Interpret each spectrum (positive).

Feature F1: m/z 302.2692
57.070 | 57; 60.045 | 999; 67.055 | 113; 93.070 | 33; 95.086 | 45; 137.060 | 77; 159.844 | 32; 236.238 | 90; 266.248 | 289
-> Likely formula C17H35NO3 ([M+H]+, ion C17H36NO3+). Confidence 0.97. Observed at 4.3 min.
Peak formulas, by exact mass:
266.248: C17H32NO+ (2 H2O lost)
236.238: C16H30N+ (CH6O3 lost)
95.086: C7H11+
67.055: C5H7+
60.045: C2H6NO+
57.070: C4H9+
Possible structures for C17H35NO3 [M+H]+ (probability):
2-dodecyl-5-(hydroxymethyl)pyrrolidine-3,4-diol, CCCCCCCCCCCCC1NC(CO)C(O)C1O (0.08)
CCC(O)CCCCCCCCC1CCC(O)C(CO)N1 (in silico) (0.07)
2-(hydroxymethyl)-6-undecylpiperidine-3,4-diol, CCCCCCCCCCCC1CC(O)C(O)C(CO)N1 (0.04)
other (0.81)

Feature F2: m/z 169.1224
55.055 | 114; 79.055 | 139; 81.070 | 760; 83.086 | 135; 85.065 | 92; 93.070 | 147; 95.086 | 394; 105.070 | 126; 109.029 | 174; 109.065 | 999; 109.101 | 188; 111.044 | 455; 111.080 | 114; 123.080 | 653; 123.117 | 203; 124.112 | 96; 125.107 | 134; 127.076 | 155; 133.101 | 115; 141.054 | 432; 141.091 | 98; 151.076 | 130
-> The ion is C10H17O2+. Confidence 1.00. Observed at 4.5 min.
Peak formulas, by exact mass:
141.091: C8H13O2+ (C2H4 lost)
133.101: C10H13+ (2 H2O lost)
127.076: C7H11O2+ (C3H6 lost)
123.117: C9H15+ (CH2O2 lost)
123.080: C8H11O+ (C2H6O lost)
111.080: C7H11O+ (C3H6O lost)
111.044: C6H7O2+ (C4H10 lost)
109.101: C8H13+ (C2H4O2 lost)
109.065: C7H9O+ (C3H8O lost)
105.070: C8H9+ (C2H8O2 lost)
95.086: C7H11+ (C3H6O2 lost)
93.070: C7H9+ (C3H8O2 lost)
85.065: C5H9O+ (C5H8O lost)
83.086: C6H11+ (C4H6O2 lost)
81.070: C6H9+ (C4H8O2 lost)
79.055: C6H7+ (C4H10O2 lost)
55.055: C4H7+

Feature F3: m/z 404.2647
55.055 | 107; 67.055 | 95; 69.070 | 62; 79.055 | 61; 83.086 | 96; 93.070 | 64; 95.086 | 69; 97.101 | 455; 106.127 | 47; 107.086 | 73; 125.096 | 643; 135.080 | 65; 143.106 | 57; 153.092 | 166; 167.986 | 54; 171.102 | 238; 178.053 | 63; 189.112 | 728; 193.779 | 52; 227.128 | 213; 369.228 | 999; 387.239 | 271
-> Likely formula C20H34O7 ([M+NH4]+, ion C20H38NO7+). Confidence 0.94. Observed at 4.8 min.
Peak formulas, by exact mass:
387.239: C20H35O7+ (NH3 lost)
369.228: C20H33O6+ (H2O + NH3 lost)
227.128: C12H19O4+
189.112: C9H17O4+
171.102: C9H15O3+
153.092: C9H13O2+
143.106: C8H15O2+
135.080: C9H11O+
125.096: C8H13O+
107.086: C8H11+
97.101: C7H13+
95.086: C7H11+
93.070: C7H9+
83.086: C6H11+
79.055: C6H7+
69.070: C5H9+
67.055: C5H7+
55.055: C4H7+

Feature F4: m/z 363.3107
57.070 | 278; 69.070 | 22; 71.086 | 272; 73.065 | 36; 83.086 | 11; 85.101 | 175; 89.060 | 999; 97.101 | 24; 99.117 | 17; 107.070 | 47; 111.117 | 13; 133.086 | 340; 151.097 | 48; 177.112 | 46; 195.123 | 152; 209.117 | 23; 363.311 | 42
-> C20H42O5, seen as [M+H]+. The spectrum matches 3,6,9,12-Tetraoxatetracosan-1-ol, C(COCCOCCOCCO)OCCCCCCCCCCCC (MSI level 2). The spectrum does not place double bonds or branches. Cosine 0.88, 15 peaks. Observed at 5.1 min.
Peak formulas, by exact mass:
363.311: precursor
195.123: C8H19O5+
151.097: C6H15O4+
111.117: C8H15+
107.070: C4H11O3+
99.117: C7H15+
97.101: C7H13+
85.101: C6H13+
83.086: C6H11+
73.065: C4H9O+
71.086: C5H11+
69.070: C5H9+
57.070: C4H9+

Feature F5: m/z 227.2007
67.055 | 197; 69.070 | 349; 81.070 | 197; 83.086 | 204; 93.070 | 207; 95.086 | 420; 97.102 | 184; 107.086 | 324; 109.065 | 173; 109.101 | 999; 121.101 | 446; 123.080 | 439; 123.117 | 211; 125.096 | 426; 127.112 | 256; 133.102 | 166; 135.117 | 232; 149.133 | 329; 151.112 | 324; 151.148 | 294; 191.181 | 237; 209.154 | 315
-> Likely formula C14H26O2 ([M+H]+, ion C14H27O2+). Confidence 1.00. Observed at 4.8 min.
Peak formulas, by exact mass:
191.181: C14H23+ (2 H2O lost)
151.148: C11H19+ (C3H8O2 lost)
149.133: C11H17+ (C3H10O2 lost)
127.112: C8H15O+
125.096: C8H13O+
123.117: C9H15+
123.080: C8H11O+
121.101: C9H13+
109.101: C8H13+
109.065: C7H9O+
107.086: C8H11+
97.102: C7H13+
95.086: C7H11+
93.070: C7H9+
83.086: C6H11+
81.070: C6H9+
69.070: C5H9+
67.055: C5H7+
Possible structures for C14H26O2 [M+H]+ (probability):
2-Hexenyl octanoate, CCCC=CCOC(=O)CCCCCCC (0.17)
14-hydroxytetradec-12-en-2-one, CC(=O)CCCCCCCCCC=CCO (0.06)
other (0.77)

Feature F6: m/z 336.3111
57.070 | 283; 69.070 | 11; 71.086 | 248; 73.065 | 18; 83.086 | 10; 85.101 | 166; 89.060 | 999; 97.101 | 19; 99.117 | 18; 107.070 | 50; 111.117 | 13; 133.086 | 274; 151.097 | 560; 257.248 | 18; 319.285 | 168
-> Triethylene Glycol Monododecyl Ether, CCCCCCCCCCCCOCCOCCOCCO or a close isomer (C18H38O4, [M+NH4]+). Likely class: Organooxygen compounds. Confidence 0.93. Observed at 5.0 min.
Peak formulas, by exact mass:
319.285: C18H39O4+ (NH3 lost)
151.097: C6H15O4+
107.070: C4H11O3+
85.101: C6H13+
71.086: C5H11+
57.070: C4H9+
Possible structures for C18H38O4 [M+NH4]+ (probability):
Triethylene Glycol Monododecyl Ether, CCCCCCCCCCCCOCCOCCOCCO (0.35)
2-[2-[2-(10-methylundecoxy)ethoxy]ethoxy]ethanol, CC(C)CCCCCCCCCOCCOCCOCCO (0.06)
2-[2-[2-(3-methylundecoxy)ethoxy]ethoxy]ethanol, CCCCCCCCC(C)CCOCCOCCOCCO (0.05)
2-[2-[2-(9-methylundecoxy)ethoxy]ethoxy]ethanol, CCC(C)CCCCCCCCOCCOCCOCCO (0.04)
2-[2-[2-(5-methylundecoxy)ethoxy]ethoxy]ethanol, CCCCCCC(C)CCCCOCCOCCOCCO (0.03)
other (0.47)

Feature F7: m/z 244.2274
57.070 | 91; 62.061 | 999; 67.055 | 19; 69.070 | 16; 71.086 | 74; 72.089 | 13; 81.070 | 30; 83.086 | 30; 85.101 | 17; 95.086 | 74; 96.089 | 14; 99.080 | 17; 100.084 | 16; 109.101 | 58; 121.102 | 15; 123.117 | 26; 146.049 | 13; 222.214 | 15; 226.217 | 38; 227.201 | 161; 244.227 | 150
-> Putatively N-lauroylethanolamine (C14H29NO2, [M+H]+): CCCCCCCCCCCC(=O)NCCO The spectrum does not place double bonds or branches. (Organic nitrogen compounds / Organonitrogen compounds). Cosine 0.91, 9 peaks. Observed at 4.8 min.
Peak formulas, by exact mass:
244.227: precursor
227.201: C14H27O2+ (NH3 lost)
226.217: C14H28NO+ (H2O lost)
109.101: C8H13+
95.086: C7H11+
81.070: C6H9+
71.086: C5H11+
67.055: C5H7+
62.061: C2H8NO+
57.070: C4H9+

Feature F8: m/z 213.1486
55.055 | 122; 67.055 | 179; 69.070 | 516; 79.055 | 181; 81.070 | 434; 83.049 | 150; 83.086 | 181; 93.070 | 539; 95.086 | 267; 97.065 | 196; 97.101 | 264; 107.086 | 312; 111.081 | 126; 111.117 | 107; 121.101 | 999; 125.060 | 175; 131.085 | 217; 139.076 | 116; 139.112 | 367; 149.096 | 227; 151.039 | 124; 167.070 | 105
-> The ion is C12H21O3+. Confidence 1.00. Observed at 4.3 min.
Peak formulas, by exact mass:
149.096: C10H13O+ (C2H8O2 lost)
139.112: C9H15O+ (C3H6O2 lost)
139.076: C8H11O2+ (C4H10O lost)
131.085: C10H11+ (C2H10O3 lost)
125.060: C7H9O2+ (C5H12O lost)
121.101: C9H13+ (C3H8O3 lost)
111.117: C8H15+
111.081: C7H11O+
107.086: C8H11+
97.101: C7H13+
97.065: C6H9O+
95.086: C7H11+
93.070: C7H9+
83.086: C6H11+
83.049: C5H7O+
81.070: C6H9+
79.055: C6H7+
69.070: C5H9+
67.055: C5H7+
55.055: C4H7+

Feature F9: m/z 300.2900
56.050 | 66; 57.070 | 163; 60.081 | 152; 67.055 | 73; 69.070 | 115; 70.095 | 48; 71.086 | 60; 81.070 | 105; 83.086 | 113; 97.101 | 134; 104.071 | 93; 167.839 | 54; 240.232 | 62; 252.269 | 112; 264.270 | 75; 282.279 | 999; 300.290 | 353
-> Likely formula C18H37NO2 ([M+H]+, ion C18H38NO2+). Likely class: Organooxygen compounds. Confidence 0.99. Observed at 5.1 min.
Peak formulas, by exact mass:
300.290: precursor
282.279: C18H36NO+ (H2O lost)
264.270: C18H34N+ (2 H2O lost)
252.269: C17H34N+ (CH4O2 lost)
240.232: C15H30NO+ (C3H8O lost)
104.071: C4H10NO2+
97.101: C7H13+
83.086: C6H11+
81.070: C6H9+
71.086: C5H11+
69.070: C5H9+
67.055: C5H7+
60.081: C3H10N+
57.070: C4H9+
56.050: C3H6N+

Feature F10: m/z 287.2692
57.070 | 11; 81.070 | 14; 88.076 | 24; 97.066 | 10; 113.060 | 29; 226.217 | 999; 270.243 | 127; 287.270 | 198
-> Likely formula C16H34N2O2 ([M+H]+, ion C16H35N2O2+). Confidence 0.99. Observed at 4.2 min.
Peak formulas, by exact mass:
287.270: precursor
270.243: C16H32NO2+ (NH3 lost)
226.217: C14H28NO+ (C2H7NO lost)
Possible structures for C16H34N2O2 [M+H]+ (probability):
N-[2-(2-hydroxyethylamino)ethyl]dodecanamide, CCCCCCCCCCCC(=O)NCCNCCO (0.46)
other (0.54)

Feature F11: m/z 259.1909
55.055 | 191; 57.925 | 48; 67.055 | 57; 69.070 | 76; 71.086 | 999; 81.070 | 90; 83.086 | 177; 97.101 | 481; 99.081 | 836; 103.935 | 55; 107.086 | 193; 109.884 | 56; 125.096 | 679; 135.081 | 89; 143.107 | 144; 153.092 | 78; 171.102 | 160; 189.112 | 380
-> Likely formula C14H26O4 ([M+H]+, ion C14H27O4+). Likely class: Fatty Acyls. Confidence 0.98. Observed at 5.0 min.
Peak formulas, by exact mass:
189.112: C9H17O4+ (C5H10 lost)
171.102: C9H15O3+ (C5H12O lost)
143.107: C8H15O2+
135.081: C9H11O+
125.096: C8H13O+
107.086: C8H11+
99.081: C6H11O+
97.101: C7H13+
83.086: C6H11+
81.070: C6H9+
71.086: C5H11+
69.070: C5H9+
67.055: C5H7+
55.055: C4H7+
Possible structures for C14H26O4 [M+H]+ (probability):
9-(3-methylbutoxy)-9-oxononanoic acid, CC(C)CCOC(=O)CCCCCCCC(=O)O (0.34)
9-oxo-9-pentoxynonanoic acid, CCCCCOC(=O)CCCCCCCC(=O)O (0.14)
8-hexanoyloxyoctanoic acid, CCCCCC(=O)OCCCCCCCC(=O)O (in silico) (0.04)
other (0.48)

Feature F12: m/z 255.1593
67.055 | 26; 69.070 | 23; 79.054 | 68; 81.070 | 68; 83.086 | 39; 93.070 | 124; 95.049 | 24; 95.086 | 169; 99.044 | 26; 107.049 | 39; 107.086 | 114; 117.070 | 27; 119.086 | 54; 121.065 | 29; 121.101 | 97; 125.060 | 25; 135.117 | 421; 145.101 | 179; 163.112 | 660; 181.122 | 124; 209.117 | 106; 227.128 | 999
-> Likely formula C14H22O4 ([M+H]+, ion C14H23O4+). Confidence 0.99. Observed at 4.6 min.
Peak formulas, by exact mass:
227.128: C12H19O4+ (C2H4 lost)
209.117: C12H17O3+ (C2H6O lost)
181.122: C11H17O2+ (C3H6O2 lost)
163.112: C11H15O+ (C3H8O3 lost)
145.101: C11H13+
135.117: C10H15+
121.101: C9H13+
119.086: C9H11+
107.086: C8H11+
95.086: C7H11+
93.070: C7H9+
81.070: C6H9+
79.054: C6H7+

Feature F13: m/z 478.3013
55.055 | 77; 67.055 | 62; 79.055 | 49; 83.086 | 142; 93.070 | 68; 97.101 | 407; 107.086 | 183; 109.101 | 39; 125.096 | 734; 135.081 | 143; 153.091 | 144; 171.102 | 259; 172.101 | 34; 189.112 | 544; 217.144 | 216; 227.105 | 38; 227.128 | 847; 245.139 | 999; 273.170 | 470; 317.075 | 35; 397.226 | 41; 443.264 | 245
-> Likely formula C23H40O9 ([M+NH4]+, ion C23H44NO9+). Likely class: Glycerolipids. Confidence 0.99. Observed at 4.7 min.
Peak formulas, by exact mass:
443.264: C23H39O8+ (H2O + NH3 lost)
273.170: C14H25O5+
245.139: C12H21O5+
227.128: C12H19O4+
217.144: C11H21O4+
189.112: C9H17O4+
171.102: C9H15O3+
153.091: C9H13O2+
135.081: C9H11O+
125.096: C8H13O+
107.086: C8H11+
97.101: C7H13+
93.070: C7H9+
83.086: C6H11+
79.055: C6H7+
67.055: C5H7+
55.055: C4H7+
Possible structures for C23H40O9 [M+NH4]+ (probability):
CCOC(=O)CCCCCCCC(=O)OCC(O)COC(=O)CCCCCCCC(=O)O (in silico) (0.08)
CCOC(=O)CCCCCCCC(=O)OCC(CO)OC(=O)CCCCCCCC(=O)O (in silico) (0.06)
CCOC(=O)CCCCCCCC(=O)OC(CO)COC(=O)CCCCCCCC(=O)O (in silico) (0.03)
other (0.83)

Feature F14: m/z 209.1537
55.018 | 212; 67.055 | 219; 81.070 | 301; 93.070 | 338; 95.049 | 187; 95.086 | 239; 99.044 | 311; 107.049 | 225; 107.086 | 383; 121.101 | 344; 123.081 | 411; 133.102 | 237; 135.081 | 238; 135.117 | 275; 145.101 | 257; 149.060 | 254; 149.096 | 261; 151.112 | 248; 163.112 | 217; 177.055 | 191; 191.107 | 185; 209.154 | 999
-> The ion is C13H21O2+. Confidence 1.00. Observed at 4.7 min.
Peak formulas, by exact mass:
209.154: precursor
163.112: C11H15O+ (C2H6O lost)
151.112: C10H15O+ (C3H6O lost)
149.096: C10H13O+ (C3H8O lost)
145.101: C11H13+ (C2H8O2 lost)
135.117: C10H15+ (C3H6O2 lost)
135.081: C9H11O+ (C4H10O lost)
133.102: C10H13+ (C3H8O2 lost)
123.081: C8H11O+ (C5H10O lost)
121.101: C9H13+ (C4H8O2 lost)
107.086: C8H11+
107.049: C7H7O+
99.044: C5H7O2+
95.086: C7H11+
95.049: C6H7O+
93.070: C7H9+
81.070: C6H9+
67.055: C5H7+
55.018: C3H3O+

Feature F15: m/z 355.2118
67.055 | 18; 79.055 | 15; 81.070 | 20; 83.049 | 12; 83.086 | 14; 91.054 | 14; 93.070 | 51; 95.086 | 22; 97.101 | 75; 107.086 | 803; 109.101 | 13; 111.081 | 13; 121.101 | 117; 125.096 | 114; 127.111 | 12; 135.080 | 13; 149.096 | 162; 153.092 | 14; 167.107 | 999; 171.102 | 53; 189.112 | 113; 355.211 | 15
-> Likely formula C19H30O6 ([M+H]+, ion C19H31O6+). Confidence 0.90. Observed at 4.3 min.
Peak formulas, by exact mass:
355.211: precursor
189.112: C9H17O4+
171.102: C9H15O3+
167.107: C10H15O2+
149.096: C10H13O+
125.096: C8H13O+
121.101: C9H13+
107.086: C8H11+
97.101: C7H13+
93.070: C7H9+

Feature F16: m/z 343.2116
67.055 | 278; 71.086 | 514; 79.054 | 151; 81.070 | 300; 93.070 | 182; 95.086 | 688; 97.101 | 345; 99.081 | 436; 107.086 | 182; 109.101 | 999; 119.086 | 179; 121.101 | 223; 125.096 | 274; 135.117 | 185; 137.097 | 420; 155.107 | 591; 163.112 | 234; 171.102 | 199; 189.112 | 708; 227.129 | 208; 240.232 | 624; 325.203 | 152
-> Tentative composition C18H31O6+. Confidence 0.63. Observed at 4.8 min.
Peak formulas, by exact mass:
227.129: C12H19O4+
189.112: C9H17O4+
171.102: C9H15O3+
163.112: C11H15O+
155.107: C9H15O2+
137.097: C9H13O+
135.117: C10H15+
125.096: C8H13O+
121.101: C9H13+
119.086: C9H11+
109.101: C8H13+
107.086: C8H11+
99.081: C6H11O+
97.101: C7H13+
95.086: C7H11+
93.070: C7H9+
81.070: C6H9+
79.054: C6H7+
71.086: C5H11+
67.055: C5H7+

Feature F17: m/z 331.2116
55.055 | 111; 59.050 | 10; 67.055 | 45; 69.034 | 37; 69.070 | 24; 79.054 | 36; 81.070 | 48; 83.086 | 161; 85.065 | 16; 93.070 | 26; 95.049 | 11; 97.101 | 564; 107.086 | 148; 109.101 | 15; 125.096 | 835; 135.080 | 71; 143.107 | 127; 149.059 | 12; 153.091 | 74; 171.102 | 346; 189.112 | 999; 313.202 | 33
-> Likely formula C17H30O6 ([M+H]+, ion C17H31O6+). Confidence 0.98. Observed at 4.3 min.
Peak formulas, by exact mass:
189.112: C9H17O4+
171.102: C9H15O3+
153.091: C9H13O2+
143.107: C8H15O2+
135.080: C9H11O+
125.096: C8H13O+
107.086: C8H11+
97.101: C7H13+
83.086: C6H11+
81.070: C6H9+
67.055: C5H7+
55.055: C4H7+
Possible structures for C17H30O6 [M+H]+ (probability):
O=C(O)CCCCCCCOC(=O)CCCCCCCC(=O)O (in silico) (0.10)
other (0.90)

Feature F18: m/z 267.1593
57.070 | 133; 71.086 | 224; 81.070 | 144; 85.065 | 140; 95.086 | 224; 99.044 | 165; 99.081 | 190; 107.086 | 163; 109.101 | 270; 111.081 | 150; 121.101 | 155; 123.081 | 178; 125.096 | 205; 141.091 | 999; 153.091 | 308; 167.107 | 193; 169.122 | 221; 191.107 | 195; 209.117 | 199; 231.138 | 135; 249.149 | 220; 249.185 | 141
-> The ion is C15H23O4+. Confidence 1.00. Observed at 4.7 min.
Peak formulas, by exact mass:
249.149: C15H21O3+ (H2O lost)
231.138: C15H19O2+ (2 H2O lost)
209.117: C12H17O3+ (C3H6O lost)
191.107: C12H15O2+ (C3H8O2 lost)
169.122: C10H17O2+ (C5H6O2 lost)
167.107: C10H15O2+
153.091: C9H13O2+
141.091: C8H13O2+
125.096: C8H13O+
123.081: C8H11O+
121.101: C9H13+
111.081: C7H11O+
109.101: C8H13+
107.086: C8H11+
99.081: C6H11O+
99.044: C5H7O2+
95.086: C7H11+
85.065: C5H9O+
81.070: C6H9+
71.086: C5H11+
57.070: C4H9+

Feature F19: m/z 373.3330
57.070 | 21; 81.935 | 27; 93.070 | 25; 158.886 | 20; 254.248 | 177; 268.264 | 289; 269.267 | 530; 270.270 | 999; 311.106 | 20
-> No confident match or formula. Observed at 4.8 min.

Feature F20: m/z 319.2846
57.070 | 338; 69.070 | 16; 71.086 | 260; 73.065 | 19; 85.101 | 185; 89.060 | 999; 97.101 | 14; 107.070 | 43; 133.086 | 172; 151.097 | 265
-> Putatively Triethylene Glycol Monododecyl Ether (C18H38O4, [M+H]+): CCCCCCCCCCCCOCCOCCOCCO Chain isomers are possible. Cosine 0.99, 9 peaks. Observed at 5.0 min.
Peak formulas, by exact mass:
151.097: C6H15O4+
107.070: C4H11O3+
97.101: C7H13+
85.101: C6H13+
73.065: C4H9O+
71.086: C5H11+
57.070: C4H9+

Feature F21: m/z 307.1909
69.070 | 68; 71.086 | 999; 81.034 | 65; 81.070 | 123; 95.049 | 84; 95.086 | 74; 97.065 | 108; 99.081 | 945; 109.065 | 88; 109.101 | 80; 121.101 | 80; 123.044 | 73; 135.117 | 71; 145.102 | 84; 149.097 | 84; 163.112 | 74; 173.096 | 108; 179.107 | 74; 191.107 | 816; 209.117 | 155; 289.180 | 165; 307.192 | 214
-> The ion is C18H27O4+. Confidence 1.00. Observed at 5.0 min.
Peak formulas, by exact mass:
307.192: precursor
289.180: C18H25O3+ (H2O lost)
209.117: C12H17O3+ (C6H10O lost)
191.107: C12H15O2+
179.107: C11H15O2+
173.096: C12H13O+
163.112: C11H15O+
149.097: C10H13O+
145.102: C11H13+
135.117: C10H15+
123.044: C7H7O2+
121.101: C9H13+
109.101: C8H13+
109.065: C7H9O+
99.081: C6H11O+
97.065: C6H9O+
95.086: C7H11+
95.049: C6H7O+
81.070: C6H9+
81.034: C5H5O+
71.086: C5H11+
69.070: C5H9+

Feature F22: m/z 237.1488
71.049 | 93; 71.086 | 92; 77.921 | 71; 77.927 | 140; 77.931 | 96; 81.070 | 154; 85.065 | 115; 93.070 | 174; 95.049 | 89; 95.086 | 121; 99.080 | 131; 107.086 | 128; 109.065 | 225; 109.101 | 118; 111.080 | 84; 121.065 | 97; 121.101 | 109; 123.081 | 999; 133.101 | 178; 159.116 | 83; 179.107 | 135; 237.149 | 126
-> The ion is C14H21O3+. Confidence 1.00. Observed at 4.7 min.
Peak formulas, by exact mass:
237.149: precursor
179.107: C11H15O2+ (C3H6O lost)
159.116: C12H15+ (C2H6O3 lost)
133.101: C10H13+
123.081: C8H11O+
121.101: C9H13+
121.065: C8H9O+
111.080: C7H11O+
109.101: C8H13+
109.065: C7H9O+
107.086: C8H11+
99.080: C6H11O+
95.086: C7H11+
95.049: C6H7O+
93.070: C7H9+
85.065: C5H9O+
81.070: C6H9+
71.086: C5H11+
71.049: C4H7O+

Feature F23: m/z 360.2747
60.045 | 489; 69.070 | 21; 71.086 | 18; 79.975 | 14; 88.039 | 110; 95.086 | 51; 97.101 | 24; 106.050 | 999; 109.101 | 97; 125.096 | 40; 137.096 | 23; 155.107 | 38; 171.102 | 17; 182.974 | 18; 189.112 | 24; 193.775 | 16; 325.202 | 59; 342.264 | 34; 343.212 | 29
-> Likely formula C19H37NO5 ([M+H]+, ion C19H38NO5+). Likely class: Carboxylic acids and derivatives. Confidence 0.99. Observed at 4.9 min.
Peak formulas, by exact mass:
109.101: C8H13+
106.050: C3H8NO3+
95.086: C7H11+
88.039: C3H6NO2+
60.045: C2H6NO+
Possible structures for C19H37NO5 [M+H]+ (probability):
O=C(CCCCCCCCCCCCCCCO)NC(CO)C(=O)O (in silico) (0.10)
3-hydroxyhexadecanoyl serine, CCCCCCCCCCCCCC(O)CC(=O)NC(CO)C(=O)O (in silico) (0.04)
other (0.86)

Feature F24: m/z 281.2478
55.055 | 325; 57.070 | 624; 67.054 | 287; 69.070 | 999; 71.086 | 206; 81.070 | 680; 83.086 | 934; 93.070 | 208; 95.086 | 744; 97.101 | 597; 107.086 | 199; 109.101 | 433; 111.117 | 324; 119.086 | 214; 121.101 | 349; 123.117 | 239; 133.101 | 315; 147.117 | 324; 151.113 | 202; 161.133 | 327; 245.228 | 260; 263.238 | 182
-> The ion is C18H33O2+. Likely class: Fatty Acyls. Confidence 1.00. Observed at 4.8 min.
Peak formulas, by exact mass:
263.238: C18H31O+ (H2O lost)
245.228: C18H29+ (2 H2O lost)
151.113: C10H15O+
147.117: C11H15+
133.101: C10H13+
123.117: C9H15+
121.101: C9H13+
119.086: C9H11+
111.117: C8H15+
109.101: C8H13+
107.086: C8H11+
97.101: C7H13+
95.086: C7H11+
93.070: C7H9+
83.086: C6H11+
81.070: C6H9+
71.086: C5H11+
69.070: C5H9+
67.054: C5H7+
57.070: C4H9+
55.055: C4H7+

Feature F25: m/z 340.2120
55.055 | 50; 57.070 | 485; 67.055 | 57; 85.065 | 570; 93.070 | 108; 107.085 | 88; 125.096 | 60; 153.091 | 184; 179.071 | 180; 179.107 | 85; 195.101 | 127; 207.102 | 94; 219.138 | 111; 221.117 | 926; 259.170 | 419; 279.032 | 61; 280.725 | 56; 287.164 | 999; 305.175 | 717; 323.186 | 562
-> Likely formula C18H26O5 ([M+NH4]+, ion C18H30NO5+). Confidence 0.99. Observed at 4.8 min.
Peak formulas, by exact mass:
323.186: C18H27O5+ (NH3 lost)
305.175: C18H25O4+ (H2O + NH3 lost)
287.164: C18H23O3+ (2 H2O + NH3 lost)
259.170: C17H23O2+ (CH7NO3 lost)
221.117: C13H17O3+
219.138: C14H19O2+
207.102: C12H15O3+
195.101: C11H15O3+
179.107: C11H15O2+
179.071: C10H11O3+
153.091: C9H13O2+
125.096: C8H13O+
107.085: C8H11+
93.070: C7H9+
85.065: C5H9O+
67.055: C5H7+
57.070: C4H9+
55.055: C4H7+

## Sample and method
Species: Homo sapiens
MS platform: Q Exactive
Study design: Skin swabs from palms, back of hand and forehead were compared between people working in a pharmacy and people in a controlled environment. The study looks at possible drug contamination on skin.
Material: skin swab
Study: Pharm vs Control Skin study
